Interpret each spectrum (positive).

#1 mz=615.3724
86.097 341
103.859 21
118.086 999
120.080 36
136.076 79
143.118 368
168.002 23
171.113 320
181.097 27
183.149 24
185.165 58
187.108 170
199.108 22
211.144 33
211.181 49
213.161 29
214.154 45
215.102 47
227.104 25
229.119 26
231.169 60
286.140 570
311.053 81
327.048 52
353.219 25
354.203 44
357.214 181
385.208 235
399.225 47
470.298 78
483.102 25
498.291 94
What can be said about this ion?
C28H51N6O9+; most likely C28H50N6O9 as [M+H]+. No structure assigned. Class: Carboxylic acids and derivatives. Retention time: 292 s.

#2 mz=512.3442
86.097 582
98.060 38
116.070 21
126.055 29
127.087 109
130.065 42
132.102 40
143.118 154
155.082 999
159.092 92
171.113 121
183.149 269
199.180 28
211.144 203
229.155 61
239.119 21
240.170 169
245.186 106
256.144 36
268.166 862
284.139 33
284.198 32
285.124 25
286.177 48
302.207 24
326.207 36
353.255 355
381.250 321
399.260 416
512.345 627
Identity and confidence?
Fragments: 268.166 C13H22N3O3+, 155.082 C7H11N2O2+. C25H46N5O6+; most likely C25H45N5O6 as [M+H]+. No structure assigned. Retention time: 292 s.

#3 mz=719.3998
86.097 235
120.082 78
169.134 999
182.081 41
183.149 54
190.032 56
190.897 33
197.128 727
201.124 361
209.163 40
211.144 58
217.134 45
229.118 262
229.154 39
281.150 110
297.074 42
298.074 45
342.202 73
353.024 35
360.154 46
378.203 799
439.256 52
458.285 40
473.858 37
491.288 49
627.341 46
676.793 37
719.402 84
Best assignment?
Assigned ions: 378.203 C19H28N3O5+, 169.134 C9H17N2O+. C35H55N6O10+; most likely C35H54N6O10 as [M+H]+. No structure assigned. Class: Polypeptides. Retention time: 294 s.

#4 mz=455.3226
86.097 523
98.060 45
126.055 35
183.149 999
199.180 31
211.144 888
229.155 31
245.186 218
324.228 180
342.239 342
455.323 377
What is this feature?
Peaks explained: 211.144 C11H19N2O2+, 183.149 C10H19N2O+. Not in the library, but it fragments like diprotin A (CCC(C)C(N)C(=O)N1CCCC1C(=O)NC(C(=O)O)C(C)CC) offset by +113.0841 = +C6H11NO. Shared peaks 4, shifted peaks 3. Ion C23H43N4O5+, neutral C23H42N4O5. Reads as a leucine or isoleucine residue added. The link is tentative. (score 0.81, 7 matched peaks). Retention time: 295 s.

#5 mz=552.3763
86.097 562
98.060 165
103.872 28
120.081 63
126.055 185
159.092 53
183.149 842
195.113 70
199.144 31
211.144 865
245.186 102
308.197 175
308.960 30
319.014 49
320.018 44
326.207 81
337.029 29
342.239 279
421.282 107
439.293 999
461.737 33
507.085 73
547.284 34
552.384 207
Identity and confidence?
Assigned ions: 439.293 C22H39N4O5+, 211.144 C11H19N2O2+, 183.149 C10H19N2O+. C28H50N5O6+; most likely C28H49N5O6 as [M+H]+. No structure assigned. Class: Polypeptides. Retention time: 297 s.

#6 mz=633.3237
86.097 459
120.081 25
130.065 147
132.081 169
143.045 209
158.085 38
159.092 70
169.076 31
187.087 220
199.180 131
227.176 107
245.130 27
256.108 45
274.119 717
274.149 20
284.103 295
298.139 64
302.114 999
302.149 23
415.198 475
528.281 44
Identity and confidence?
Assigned ions: 302.114 C15H16N3O4+, 284.103 C15H14N3O3+, 274.119 C14H16N3O3+, 86.097 C5H12N+. C30H45N6O9+; most likely C30H44N6O9 as [M+H]+. No structure assigned. Class: Polypeptides. Retention time: 302 s.

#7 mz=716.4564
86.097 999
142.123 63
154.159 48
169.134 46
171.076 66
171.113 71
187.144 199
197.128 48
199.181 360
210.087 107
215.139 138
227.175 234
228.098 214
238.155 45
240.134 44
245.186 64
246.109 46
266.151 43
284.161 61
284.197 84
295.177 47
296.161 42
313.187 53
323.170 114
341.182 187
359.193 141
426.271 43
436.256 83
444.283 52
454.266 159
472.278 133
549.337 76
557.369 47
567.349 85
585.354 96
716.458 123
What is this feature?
Assigned ions: 227.175 C12H23N2O2+, 199.181 C11H23N2O+, 86.097 C5H12N+. C33H62N7O10+; most likely C33H61N7O10 as [M+H]+. No structure assigned. Class: Carboxylic acids and derivatives. Retention time: 303 s.

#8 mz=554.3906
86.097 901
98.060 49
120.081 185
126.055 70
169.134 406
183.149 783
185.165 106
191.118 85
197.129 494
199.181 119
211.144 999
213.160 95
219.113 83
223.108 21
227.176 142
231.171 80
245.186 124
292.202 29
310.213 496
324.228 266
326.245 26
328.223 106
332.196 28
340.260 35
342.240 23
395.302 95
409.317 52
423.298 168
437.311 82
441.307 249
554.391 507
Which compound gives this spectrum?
C28H52N5O6+; most likely C28H51N5O6 as [M+H]+. No structure assigned. Class: Polypeptides. Retention time: 304 s.

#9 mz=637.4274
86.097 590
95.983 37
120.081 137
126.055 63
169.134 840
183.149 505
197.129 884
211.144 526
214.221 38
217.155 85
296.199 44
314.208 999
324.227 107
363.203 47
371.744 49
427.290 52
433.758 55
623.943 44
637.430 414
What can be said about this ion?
Main product ions: 314.208 C15H28N3O4+, 197.129 C10H17N2O2+, 169.134 C9H17N2O+. C32H57N6O7+; most likely C32H56N6O7 as [M+H]+. No structure assigned. Class: Polypeptides. Retention time: 305 s.

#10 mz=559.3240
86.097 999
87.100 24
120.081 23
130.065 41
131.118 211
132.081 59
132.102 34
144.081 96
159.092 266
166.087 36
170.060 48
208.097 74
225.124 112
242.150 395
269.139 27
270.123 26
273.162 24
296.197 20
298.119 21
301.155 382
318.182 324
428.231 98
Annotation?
C28H43N6O6+; most likely C28H42N6O6 as [M+H]+. No structure assigned. Class: Polypeptides. Retention time: 305 s.

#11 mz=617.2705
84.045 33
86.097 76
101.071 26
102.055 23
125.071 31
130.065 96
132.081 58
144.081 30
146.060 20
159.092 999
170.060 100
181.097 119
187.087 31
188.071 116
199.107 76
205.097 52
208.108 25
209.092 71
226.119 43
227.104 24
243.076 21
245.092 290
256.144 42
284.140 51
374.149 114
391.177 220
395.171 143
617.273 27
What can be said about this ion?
C32H37N6O7+; most likely C32H36N6O7 as [M+H]+. No structure assigned. Class: Polypeptides. Retention time: 306 s.
Ranked candidates for C32H36N6O7 [M+H]+: 0.17 NC(CCC(=O)O)C(=O)N1CCCC1C(=O)NC(Cc1c[nH]c2ccccc12)C(=O)NC(Cc1c[nH]c2ccccc12)C(=O)O (in silico); 0.83 something else

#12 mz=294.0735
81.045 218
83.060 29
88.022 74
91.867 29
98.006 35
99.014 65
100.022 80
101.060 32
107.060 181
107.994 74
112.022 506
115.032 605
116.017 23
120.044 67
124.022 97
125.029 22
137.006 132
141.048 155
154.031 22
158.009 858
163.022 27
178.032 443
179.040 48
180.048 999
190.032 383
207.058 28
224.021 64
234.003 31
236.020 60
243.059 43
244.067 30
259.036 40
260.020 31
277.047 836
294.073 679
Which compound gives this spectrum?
C13H16N3OS2+; most likely C13H15N3OS2 as [M+H]+. No structure assigned. Retention time: 307 s.
Ranked candidates for C13H15N3OS2 [M+H]+: 0.18 NCC1=CSC(C2CSC(c3ccccc3O)=N2)N1 (in silico); 0.82 something else

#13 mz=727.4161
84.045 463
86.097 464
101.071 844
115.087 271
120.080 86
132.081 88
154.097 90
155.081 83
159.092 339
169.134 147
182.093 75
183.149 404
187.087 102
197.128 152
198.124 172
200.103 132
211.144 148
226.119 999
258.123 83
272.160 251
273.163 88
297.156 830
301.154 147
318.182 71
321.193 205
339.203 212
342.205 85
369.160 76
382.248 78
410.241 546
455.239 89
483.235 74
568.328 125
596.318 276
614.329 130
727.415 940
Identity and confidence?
Main product ions: 226.119 C10H16N3O3+, 101.071 C4H9N2O+, 86.097 C5H12N+, 84.045 C4H6NO+. C36H55N8O8+; most likely C36H54N8O8 as [M+H]+. No structure assigned. Class: Polypeptides. Retention time: 307 s.

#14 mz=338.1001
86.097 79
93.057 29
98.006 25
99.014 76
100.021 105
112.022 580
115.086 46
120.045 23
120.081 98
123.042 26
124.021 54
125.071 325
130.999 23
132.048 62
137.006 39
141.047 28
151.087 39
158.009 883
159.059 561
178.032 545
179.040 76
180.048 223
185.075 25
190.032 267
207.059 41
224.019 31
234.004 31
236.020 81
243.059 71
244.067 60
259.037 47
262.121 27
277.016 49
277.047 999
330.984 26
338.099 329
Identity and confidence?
Peaks explained: 277.047 C13H13N2OS2+, 159.059 C6H11N2OS+, 158.009 C6H8NS2+, 112.022 C5H6NS+. C15H20N3O2S2+; most likely C15H19N3O2S2 as [M+H]+. No structure assigned. Retention time: 308 s.

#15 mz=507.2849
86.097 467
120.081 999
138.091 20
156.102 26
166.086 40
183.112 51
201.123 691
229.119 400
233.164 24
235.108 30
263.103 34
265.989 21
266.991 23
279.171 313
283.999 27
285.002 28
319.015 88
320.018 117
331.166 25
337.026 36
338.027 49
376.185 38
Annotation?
C25H39N4O7+; most likely C25H38N4O7 as [M+H]+. No structure assigned. Class: Polypeptides. Retention time: 308 s.

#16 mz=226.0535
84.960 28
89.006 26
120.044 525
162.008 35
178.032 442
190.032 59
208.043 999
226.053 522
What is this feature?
Fragment formulas: 208.043 C10H10NO2S+, 178.032 C9H8NOS+, 120.044 C7H6NO+. C10H12NO3S+; most likely C10H11NO3S as [M+H]+. No structure assigned. Retention time: 308 s.
Ranked candidates for C10H11NO3S [M+H]+: 0.05 OCC1N=C(c2ccccc2O)SC1O (in silico); 0.04 Oc1ccccc1C1=NC(C(O)O)CS1 (in silico); 0.03 OCC1(O)CSC(c2ccccc2O)=N1 (in silico); 0.88 something else

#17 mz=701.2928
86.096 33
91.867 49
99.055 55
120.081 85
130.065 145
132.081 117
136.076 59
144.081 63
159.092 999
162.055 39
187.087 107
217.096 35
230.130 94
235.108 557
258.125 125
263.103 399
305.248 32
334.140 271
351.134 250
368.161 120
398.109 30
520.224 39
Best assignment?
Fragment formulas: 368.161 C20H22N3O4+, 334.140 C16H20N3O5+, 258.125 C14H16N3O2+, 235.108 C12H15N2O3+, 159.092 C10H11N2+, 130.065 C9H8N+. C36H41N6O9+; most likely C36H40N6O9 as [M+H]+. No structure assigned. Class: Polypeptides. Retention time: 309 s.
Ranked candidates for C36H40N6O9 [M+H]+: 0.22 CC(NC(=O)C(Cc1ccccc1)NC(=O)C(N)CC(=O)O)C(=O)NC(Cc1c[nH]c2ccccc12)C(=O)NC(Cc1ccc(O)cc1)C(=O)O (in silico); 0.78 something else

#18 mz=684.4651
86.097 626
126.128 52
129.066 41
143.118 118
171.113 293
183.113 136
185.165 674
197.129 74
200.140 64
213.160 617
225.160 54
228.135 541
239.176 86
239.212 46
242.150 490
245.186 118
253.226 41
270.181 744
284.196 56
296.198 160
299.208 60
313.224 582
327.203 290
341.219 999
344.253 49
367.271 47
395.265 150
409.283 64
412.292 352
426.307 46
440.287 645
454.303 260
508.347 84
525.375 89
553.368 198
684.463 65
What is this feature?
C33H62N7O8+; most likely C33H61N7O8 as [M+H]+. No structure assigned. Class: Carboxylic acids and derivatives. Retention time: 312 s.

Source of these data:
Sample origin: Escherichia coli
Instrument: Q Exactive
Preparation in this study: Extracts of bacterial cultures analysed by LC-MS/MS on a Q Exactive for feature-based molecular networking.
Strain: Nissle
Title: LC-MS viewer Example Data E. coli Nissel
Keywords: LC-MS viewer, Feature-based Molecular Networking, Metabolomics, Test Data, KO Mutant, E. coli Nissel
